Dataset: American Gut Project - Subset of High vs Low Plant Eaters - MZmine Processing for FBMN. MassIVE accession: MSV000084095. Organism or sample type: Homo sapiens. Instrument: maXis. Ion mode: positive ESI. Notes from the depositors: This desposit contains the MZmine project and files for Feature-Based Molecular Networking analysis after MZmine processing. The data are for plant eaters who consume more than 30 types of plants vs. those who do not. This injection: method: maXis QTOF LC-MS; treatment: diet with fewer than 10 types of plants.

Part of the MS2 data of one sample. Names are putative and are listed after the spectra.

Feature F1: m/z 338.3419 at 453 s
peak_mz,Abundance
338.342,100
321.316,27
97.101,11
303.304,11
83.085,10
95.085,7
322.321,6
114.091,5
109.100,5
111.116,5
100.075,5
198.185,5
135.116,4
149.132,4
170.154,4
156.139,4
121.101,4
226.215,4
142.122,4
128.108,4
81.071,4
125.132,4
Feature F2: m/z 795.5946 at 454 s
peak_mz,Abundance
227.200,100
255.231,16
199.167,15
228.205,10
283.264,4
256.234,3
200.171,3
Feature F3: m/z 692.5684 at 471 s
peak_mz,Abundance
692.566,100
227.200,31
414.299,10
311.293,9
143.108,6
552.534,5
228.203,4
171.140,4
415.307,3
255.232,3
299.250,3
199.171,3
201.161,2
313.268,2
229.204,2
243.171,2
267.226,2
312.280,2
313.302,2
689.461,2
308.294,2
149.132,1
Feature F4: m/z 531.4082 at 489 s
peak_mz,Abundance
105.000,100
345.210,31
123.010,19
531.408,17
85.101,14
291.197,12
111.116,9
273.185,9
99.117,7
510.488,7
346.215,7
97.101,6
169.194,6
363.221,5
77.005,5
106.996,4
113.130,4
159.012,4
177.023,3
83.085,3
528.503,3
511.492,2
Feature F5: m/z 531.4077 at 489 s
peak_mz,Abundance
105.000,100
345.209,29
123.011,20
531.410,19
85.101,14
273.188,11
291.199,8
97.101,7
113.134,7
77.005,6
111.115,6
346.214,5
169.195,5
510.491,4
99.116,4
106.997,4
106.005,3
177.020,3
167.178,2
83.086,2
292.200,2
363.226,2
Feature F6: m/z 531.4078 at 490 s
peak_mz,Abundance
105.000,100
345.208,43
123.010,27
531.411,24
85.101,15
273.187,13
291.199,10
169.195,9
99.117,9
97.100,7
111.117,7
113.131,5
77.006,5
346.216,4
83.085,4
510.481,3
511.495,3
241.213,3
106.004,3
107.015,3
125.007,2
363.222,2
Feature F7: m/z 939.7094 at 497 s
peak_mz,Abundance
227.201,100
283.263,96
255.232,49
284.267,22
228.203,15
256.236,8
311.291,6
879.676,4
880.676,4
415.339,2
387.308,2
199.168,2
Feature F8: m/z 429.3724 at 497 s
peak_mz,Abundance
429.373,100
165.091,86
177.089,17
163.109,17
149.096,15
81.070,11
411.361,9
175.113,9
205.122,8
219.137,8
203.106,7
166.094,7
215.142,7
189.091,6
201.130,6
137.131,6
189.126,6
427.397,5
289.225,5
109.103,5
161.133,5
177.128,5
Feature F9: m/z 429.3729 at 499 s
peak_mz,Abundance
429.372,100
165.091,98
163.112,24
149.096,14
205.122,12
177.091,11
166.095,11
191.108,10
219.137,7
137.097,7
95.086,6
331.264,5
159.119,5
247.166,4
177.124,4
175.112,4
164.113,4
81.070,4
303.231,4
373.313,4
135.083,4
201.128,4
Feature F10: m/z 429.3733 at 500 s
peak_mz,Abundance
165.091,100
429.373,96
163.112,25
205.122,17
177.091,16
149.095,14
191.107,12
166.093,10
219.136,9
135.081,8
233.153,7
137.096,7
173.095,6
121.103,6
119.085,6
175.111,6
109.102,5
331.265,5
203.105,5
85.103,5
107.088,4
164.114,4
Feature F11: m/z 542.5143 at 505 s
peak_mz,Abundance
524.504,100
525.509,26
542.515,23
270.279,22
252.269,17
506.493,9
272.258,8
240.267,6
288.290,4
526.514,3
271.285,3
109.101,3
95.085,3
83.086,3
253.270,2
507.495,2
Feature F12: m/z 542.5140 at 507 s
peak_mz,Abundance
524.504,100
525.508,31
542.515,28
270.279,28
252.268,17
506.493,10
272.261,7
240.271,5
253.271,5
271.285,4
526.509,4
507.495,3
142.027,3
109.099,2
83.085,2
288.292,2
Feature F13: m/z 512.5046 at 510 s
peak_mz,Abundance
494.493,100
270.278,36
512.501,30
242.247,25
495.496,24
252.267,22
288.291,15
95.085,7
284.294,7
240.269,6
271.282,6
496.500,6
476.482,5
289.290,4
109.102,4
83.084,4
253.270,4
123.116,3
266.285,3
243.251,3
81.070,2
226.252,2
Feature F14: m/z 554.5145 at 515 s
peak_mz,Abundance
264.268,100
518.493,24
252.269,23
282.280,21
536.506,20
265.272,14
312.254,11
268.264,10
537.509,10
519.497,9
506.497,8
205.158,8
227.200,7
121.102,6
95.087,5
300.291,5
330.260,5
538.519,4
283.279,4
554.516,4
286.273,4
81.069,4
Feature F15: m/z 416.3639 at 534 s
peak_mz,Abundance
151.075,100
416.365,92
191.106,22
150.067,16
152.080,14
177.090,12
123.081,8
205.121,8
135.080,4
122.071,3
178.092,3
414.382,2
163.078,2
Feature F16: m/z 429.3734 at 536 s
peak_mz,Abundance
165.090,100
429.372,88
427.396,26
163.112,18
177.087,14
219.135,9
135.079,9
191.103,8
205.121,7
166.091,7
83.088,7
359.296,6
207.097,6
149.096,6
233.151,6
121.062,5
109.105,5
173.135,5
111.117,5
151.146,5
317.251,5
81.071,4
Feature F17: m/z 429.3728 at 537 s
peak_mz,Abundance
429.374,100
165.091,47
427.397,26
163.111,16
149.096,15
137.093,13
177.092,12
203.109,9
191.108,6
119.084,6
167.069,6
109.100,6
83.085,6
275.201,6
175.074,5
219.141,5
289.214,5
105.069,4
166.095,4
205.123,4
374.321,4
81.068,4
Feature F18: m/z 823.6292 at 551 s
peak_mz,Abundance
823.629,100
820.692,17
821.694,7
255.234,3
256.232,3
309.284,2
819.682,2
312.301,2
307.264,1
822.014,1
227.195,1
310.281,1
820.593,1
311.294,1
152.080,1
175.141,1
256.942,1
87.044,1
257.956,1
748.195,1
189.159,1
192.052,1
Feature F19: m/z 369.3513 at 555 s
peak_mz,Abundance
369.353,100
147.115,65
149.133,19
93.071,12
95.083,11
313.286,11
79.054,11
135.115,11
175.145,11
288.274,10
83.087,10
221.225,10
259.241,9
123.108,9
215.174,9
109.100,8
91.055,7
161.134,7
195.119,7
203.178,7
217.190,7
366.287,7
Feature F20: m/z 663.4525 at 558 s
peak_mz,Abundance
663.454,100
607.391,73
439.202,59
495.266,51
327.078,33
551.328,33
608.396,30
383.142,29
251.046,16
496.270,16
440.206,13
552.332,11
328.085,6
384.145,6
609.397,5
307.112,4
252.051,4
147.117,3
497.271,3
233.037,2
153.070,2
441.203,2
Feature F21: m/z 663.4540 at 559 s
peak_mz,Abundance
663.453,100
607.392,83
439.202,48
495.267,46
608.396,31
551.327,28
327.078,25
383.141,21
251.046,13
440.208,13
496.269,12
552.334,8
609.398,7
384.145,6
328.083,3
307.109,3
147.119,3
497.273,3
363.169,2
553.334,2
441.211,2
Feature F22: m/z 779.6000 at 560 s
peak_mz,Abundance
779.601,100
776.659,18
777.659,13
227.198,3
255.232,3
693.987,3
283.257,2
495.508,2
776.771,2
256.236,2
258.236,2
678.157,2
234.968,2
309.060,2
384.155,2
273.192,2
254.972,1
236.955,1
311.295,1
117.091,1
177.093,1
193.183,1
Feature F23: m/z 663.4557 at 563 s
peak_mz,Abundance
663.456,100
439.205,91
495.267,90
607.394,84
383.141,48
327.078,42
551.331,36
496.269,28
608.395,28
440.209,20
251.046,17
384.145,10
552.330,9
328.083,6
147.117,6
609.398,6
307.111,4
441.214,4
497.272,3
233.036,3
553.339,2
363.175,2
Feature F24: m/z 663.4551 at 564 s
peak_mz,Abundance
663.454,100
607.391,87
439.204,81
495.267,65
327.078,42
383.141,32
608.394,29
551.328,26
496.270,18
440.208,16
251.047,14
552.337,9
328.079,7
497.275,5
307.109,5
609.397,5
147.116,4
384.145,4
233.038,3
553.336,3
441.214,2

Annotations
F1 (338.3419): C22H43NO, seen as [M+H]+: FA 22:1 amide. The chain is known only by its carbons and double bonds.
Peaks: 83.085: C6H11+; 95.085: C7H11+; 97.101: C7H13+; 100.075: C5H10NO+; 109.100: C8H13+; 111.116: C8H15+; 114.091: C6H12NO+; 121.101: C9H13+; 125.132: C9H17+; 135.116: C10H15+; 142.122: C8H16NO+; 149.132: C11H17+; 156.139: C9H18NO+; 170.154: C10H20NO+; 198.185: C12H24NO+; 226.215: C14H28NO+; 303.304: C22H39+; 321.316: C22H41O+; 338.342: precursor
F2 (795.5946): No confident match or formula.
F3 (692.5684): No confident match or formula.
F4 (531.4082): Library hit: CCCCCC(O)CCCCCCOC(=O)CCSCCC(=O)OCCCCCCCCCCCC; C30H58O5S; [M+H]+. Chain isomers are possible.
Peaks: 77.005: C2H5OS+; 83.085: C6H11+; 85.101: C6H13+; 97.101: C7H13+; 99.117: C7H15+; 105.000: C3H5O2S+; 111.116: C8H15+; 123.010: C3H7O3S+; 159.012: C6H7O3S+; 169.194: C12H25+; 273.185: C18H25O2+; 291.197: C15H31O3S+; 345.210: C18H33O4S+; 363.221: C18H35O5S+; 531.408: precursor
F5 (531.4077): [M+H]+ of C30H58O5S; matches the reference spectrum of CCCCCCCCCCCCOC(=O)CCSCCC(=O)OCCCCCCC(O)CCCCC. Chain isomers are possible. Belongs to Organic acids and derivatives > Carboxylic acids and derivatives.
Peaks: 77.005: C2H5OS+; 83.086: C6H11+; 85.101: C6H13+; 97.101: C7H13+; 99.116: C7H15+; 105.000: C3H5O2S+; 123.011: C3H7O3S+; 167.178: C12H23+; 169.195: C12H25+; 177.020: C6H9O4S+; 273.188: C15H29O2S+; 291.199: C15H31O3S+; 345.209: C18H33O4S+; 531.410: precursor
F6 (531.4078): [M+H]+ of C30H58O5S; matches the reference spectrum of CCCCCCCCCCCCOC(=O)CCSCCC(=O)OCCCCCCC(O)CCCCC. Branching and double-bond position are not determined by this spectrum. (Organic acids and derivatives > Carboxylic acids and derivatives).
Peaks: 77.006: C2H5OS+; 83.085: C6H11+; 85.101: C6H13+; 97.100: C7H13+; 99.117: C7H15+; 105.000: C3H5O2S+; 111.117: C8H15+; 123.010: C3H7O3S+; 169.195: C12H25+; 273.187: C15H29O2S+; 291.199: C15H31O3S+; 345.208: C18H33O4S+; 531.411: precursor
F7 (939.7094): Unassigned.
F8 (429.3724): Composition C29H49O2+; not identified further. Likely class: Prenol lipids.
Peaks: 81.070: C6H9+; 149.096: C10H13O+; 165.091: C10H13O2+; 189.091: C12H13O2+; 189.126: C13H17O+; 203.106: C13H15O2+; 205.122: C13H17O2+; 215.142: C15H19O+; 219.137: C14H19O2+; 411.361: C29H47O+; 429.373: precursor
Possible structures for C29H48O2 [M+H]+ (probability): Cc1c(C)c2c(c(C)c1O)CCC(C)(C=CCC(C)CCCC(C)CCCC(C)C)O2: 0.26; other: 0.74
F9 (429.3729): Composition C29H49O2+; not identified further. Likely class: Prenol lipids.
Peaks: 95.086: C7H11+; 149.096: C10H13O+; 165.091: C10H13O2+; 175.112: C12H15O+; 177.091: C11H13O2+; 205.122: C13H17O2+; 219.137: C14H19O2+; 331.264: C22H35O2+; 429.372: precursor
Possible structures (probability): Cc1c(C)c2c(c(C)c1O)C=CC(C)(CCCC(C)CCCC(C)CCCC(C)C)O2 as [M+H]+: 0.12; Tocopherylquinone, CC1=C(C)C(=O)C(CCC(C)(O)CCCC(C)CCCC(C)CCCC(C)C)=C(C)C1=O as [M+H-H2O]+: 0.09; Cc1c(C)c2c(c(C)c1O)CCC(C)(CCCC(C)CCCC(C)CCCC(C)(C)O)O2 as [M+H-H2O]+: 0.04; 13-hydroxy-alpha-tocopherol, Cc1c(C)c2c(c(C)c1O)CCC(C)(CCCC(C)CCCC(C)CCCC(C)CO)O2 as [M+H-H2O]+: 0.03; other: 0.72
F10 (429.3733): Composition C29H49O2+; not identified further. Likely class: Prenol lipids.
Peaks: 119.085: C9H11+; 135.081: C9H11O+; 137.096: C9H13O+; 149.095: C10H13O+; 163.112: C11H15O+; 165.091: C10H13O2+; 175.111: C12H15O+; 177.091: C11H13O2+; 191.107: C12H15O2+; 203.105: C13H15O2+; 205.122: C13H17O2+; 219.136: C14H19O2+; 233.153: C15H21O2+; 429.373: precursor
F11 (542.5143): Ion C33H68NO4+, likely [M+H]+ of C33H67NO4; structure open.
Peaks: 240.267: C16H34N+; 252.269: C17H34N+; 270.279: C17H36NO+; 272.258: C16H34NO2+; 288.290: C17H38NO2+; 506.493: C33H64NO2+; 524.504: C33H66NO3+; 542.515: precursor
F12 (542.5140): Ion C33H68NO4+, likely [M+H]+ of C33H67NO4; structure open.
Peaks: 252.268: C17H34N+; 270.279: C17H36NO+; 506.493: C33H64NO2+; 524.504: C33H66NO3+; 542.515: precursor
F13 (512.5046): Ion C32H66NO3+, likely [M+H]+ of C32H65NO3; structure open. Likely class: Sphingolipids.
Peaks: 95.085: C7H11+; 109.102: C8H13+; 240.269: C16H34N+; 242.247: C15H32NO+; 252.267: C17H34N+; 270.278: C17H36NO+; 284.294: C18H38NO+; 476.482: C32H62NO+; 494.493: C32H64NO2+; 512.501: precursor
F14 (554.5145): Ion C34H68NO4+, likely [M+H]+ of C34H67NO4; structure open.
Peaks: 121.102: C9H13+; 205.158: C14H21O+; 227.200: C14H27O2+; 252.269: C17H34N+; 264.268: C18H34N+; 268.264: C17H34NO+; 312.254: C18H34NO3+; 518.493: C34H64NO2+; 554.516: precursor
F15 (416.3639): Not annotated.
F16 (429.3734): Composition C29H49O2+; not identified further.
Peaks: 111.117: C8H15+; 135.079: C9H11O+; 149.096: C10H13O+; 165.090: C10H13O2+; 205.121: C13H17O2+; 429.372: precursor
F17 (429.3728): Composition C29H49O2+; not identified further.
Peaks: 83.085: C6H11+; 105.069: C8H9+; 119.084: C9H11+; 149.096: C10H13O+; 163.111: C11H15O+; 165.091: C10H13O2+; 175.074: C11H11O2+; 177.092: C11H13O2+; 205.123: C13H17O2+; 275.201: C18H27O2+; 289.214: C19H29O2+; 429.374: precursor
F18 (823.6292): Not annotated.
F19 (369.3513): Not annotated.
F20 (663.4525): C42H63O4P, seen as [M+H]+. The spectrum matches Tris(2,4-di-tert-butylphenyl)phosphate, CC(C)(C)c1ccc(OP(=O)(Oc2ccc(C(C)(C)C)cc2C(C)(C)C)Oc2ccc(C(C)(C)C)cc2C(C)(C)C)c(C(C)(C)C)c1 (MSI level 2).
Peaks: 439.202: C26H32O4P+; 495.266: C30H40O4P+; 551.328: C34H48O4P+; 607.391: C38H56O4P+; 663.454: precursor
F21 (663.4540): Level 2: Tris(2,4-di-tert-butylphenyl)phosphate | C42H63O4P | [M+H]+ | CC(C)(C)c1ccc(OP(=O)(Oc2ccc(C(C)(C)C)cc2C(C)(C)C)Oc2ccc(C(C)(C)C)cc2C(C)(C)C)c(C(C)(C)C)c1.
Peaks: 383.141: C22H24O4P+; 439.202: C26H32O4P+; 495.267: C30H40O4P+; 551.327: C34H48O4P+; 607.392: C38H56O4P+; 663.453: precursor
F22 (779.6000): No confident match or formula.
F23 (663.4557): Tris(2,4-di-tert-butylphenyl)phosphate, C42H63O4P, [M+H]+, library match (level 2). SMILES C(C)(C)(C)c1cc(C(C)(C)C)ccc1OP(=O)(Oc1ccc(C(C)(C)C)cc1C(C)(C)C)Oc1ccc(C(C)(C)C)cc1C(C)(C)C. Class: Organic acids and derivatives / Organic phosphoric acids and derivatives.
Peaks: 383.141: C22H24O4P+; 439.205: C26H32O4P+; 495.267: C30H40O4P+; 551.331: C34H48O4P+; 663.456: precursor
F24 (663.4551): Tris(2,4-di-tert-butylphenyl)phosphate, C42H63O4P, [M+H]+, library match (level 2). SMILES CC(C)(C)c1ccc(OP(=O)(Oc2ccc(C(C)(C)C)cc2C(C)(C)C)Oc2ccc(C(C)(C)C)cc2C(C)(C)C)c(C(C)(C)C)c1. (Organic acids and derivatives > Organic phosphoric acids and derivatives).
Peaks: 383.141: C22H24O4P+; 439.204: C26H32O4P+; 495.267: C30H40O4P+; 551.328: C34H48O4P+; 552.337: C34H49O4P+•; 607.391: C38H56O4P+; 663.454: precursor
